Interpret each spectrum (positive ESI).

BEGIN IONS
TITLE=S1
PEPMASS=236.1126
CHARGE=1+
70.0656 33 C4H8N+
84.0444 40 C4H6NO+
84.0809 87 C5H10N+
110.0716 37
123.0789 97
126.0549 100 C6H8NO2+
138.0549 69 C7H8NO2+
144.0655 63 C6H10NO3+
190.1437 77
218.1036 30
END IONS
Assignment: Likely formula C9H17NO6 ([M+H]+, ion C9H18NO6+). Likely class: Organooxygen compounds. tR 20 s.
Ranked candidates for C9H17NO6 [M+H]+: COC1C(O)C(CO)OC(O)C1NC(C)=O: 9% | Methyl 2-acetamido-2-deoxy-glucopyranoside, COC1OC(CO)C(O)C(O)C1NC(C)=O: 5% | something else: 86%

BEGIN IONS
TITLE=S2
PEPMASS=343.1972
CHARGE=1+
70.0655 77 C4H8N+
84.0808 46 C5H10N+
101.0708 52 C4H9N2O+
116.0704 26 C5H10NO2+
129.1022 51 C6H13N2O+
210.1229 36 C10H16N3O2+
211.1076 100 C10H15N2O3+
227.1031 22 C10H15N2O4+
228.1342 24 C10H18N3O3+
343.1959 26 precursor
END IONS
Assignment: Likely formula C15H26N4O5 ([M+H]+, ion C15H27N4O5+). Likely class: Carboxylic acids and derivatives. tR 23 s.

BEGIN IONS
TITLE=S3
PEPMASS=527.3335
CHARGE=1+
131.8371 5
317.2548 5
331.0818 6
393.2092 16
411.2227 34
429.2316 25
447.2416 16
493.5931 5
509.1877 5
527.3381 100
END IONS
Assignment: Not annotated. tR 269 s.

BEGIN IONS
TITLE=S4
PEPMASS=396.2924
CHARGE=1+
70.0653 48 C4H8N+
71.0494 15 C4H7O+
90.0372 21 C3H8NS+
101.0418 40 C5H9S+
118.0683 59 C5H12NS+
119.0525 21 C5H11OS+
136.0789 100 C5H14NOS+
348.2882 47 C22H38NO2+
378.2810 34 C23H40NOS+
396.2938 12 precursor
END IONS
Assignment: Likely formula C23H41NO2S ([M+H]+, ion C23H42NO2S+). tR 428 s.
Ranked candidates for C23H41NO2S [M+H]+: CCC=CCC=CCC=CCCCCCCCC(=O)NC(CO)CCSC (in silico): 20% | something else: 80%

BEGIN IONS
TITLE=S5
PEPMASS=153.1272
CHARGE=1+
55.0184 26 C3H3O+
71.9521 16
79.0543 16 C6H7+
81.0701 12 C6H9+
83.0492 81 C5H7O+
93.0698 24 C7H9+
97.0647 33 C6H9O+
107.0853 17 C8H11+
111.9681 16
153.1273 100 precursor
END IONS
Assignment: Ion formula C10H17O+; adduct and structure open. tR 212 s.

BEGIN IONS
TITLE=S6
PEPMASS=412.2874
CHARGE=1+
60.0447 43 C2H6NO+
70.0653 7 C4H8N+
95.0857 5 C7H11+
109.1009 5 C8H13+
135.0471 6 C5H11O2S+
152.0735 32 C5H14NO2S+
330.2801 24 C22H36NO+
348.2892 100 C22H38NO2+
349.2915 15
394.2786 16 C23H40NO2S+
END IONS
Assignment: Likely formula C23H41NO3S ([M+H]+, ion C23H42NO3S+). tR 363 s.
Ranked candidates for C23H41NO3S [M+H]+: CCC=CCC=CCC=CCCCCCCCC(=O)NC(CO)CCS(C)=O (in silico): 14% | something else: 86%

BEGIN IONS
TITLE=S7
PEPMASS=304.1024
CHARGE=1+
88.0391 16 C3H6NO2+
110.0601 31 C6H8NO+
111.0439 45 C6H7O2+
128.0705 100 C6H10NO2+
134.0446 33 C4H8NO4+
198.0760 18 C9H12NO4+
200.0915 16 C9H14NO4+
244.0813 46 C10H14NO6+
262.0918 48 C10H16NO7+
286.0915 25 C12H16NO7+
END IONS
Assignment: Ion formula C12H18NO8+; adduct and structure open. tR 171 s.

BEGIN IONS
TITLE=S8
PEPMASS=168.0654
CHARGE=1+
95.0606 5
96.0444 42 C5H6NO+
98.0600 10 C5H8NO+
122.0599 11
124.0391 10
126.0549 22 C6H8NO2+
131.0186 7
138.0549 55 C7H8NO2+
150.0550 24 C8H8NO2+
168.0654 100 precursor
END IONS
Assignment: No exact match. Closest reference: N-acetylglucosamine, CC(=O)NC1C(O)OC(CO)C(O)C1O ([M+H-2H2O]+ 186.0761), shifted by -18.0106 (-H2O). Ion formula C8H10NO3+. The link is tentative. tR 20 s.

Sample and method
Species: Mus musculus
Mass spectrometer: Q Exactive
Sample metadata: material: stool; sleep: ad libitum; latitude and longitude as deposited: 42.06 N, 87.67 W; extract: methanol-water (1:1); treatment: MV; method: C18 reverse phase, positive mode, Q Exactive; strain: C57BL/6N; time: pre sleep deprivation
Title: ONR Primary - Stool
Keywords: sleep, GNPS, ONR, Stool, Metabolomics
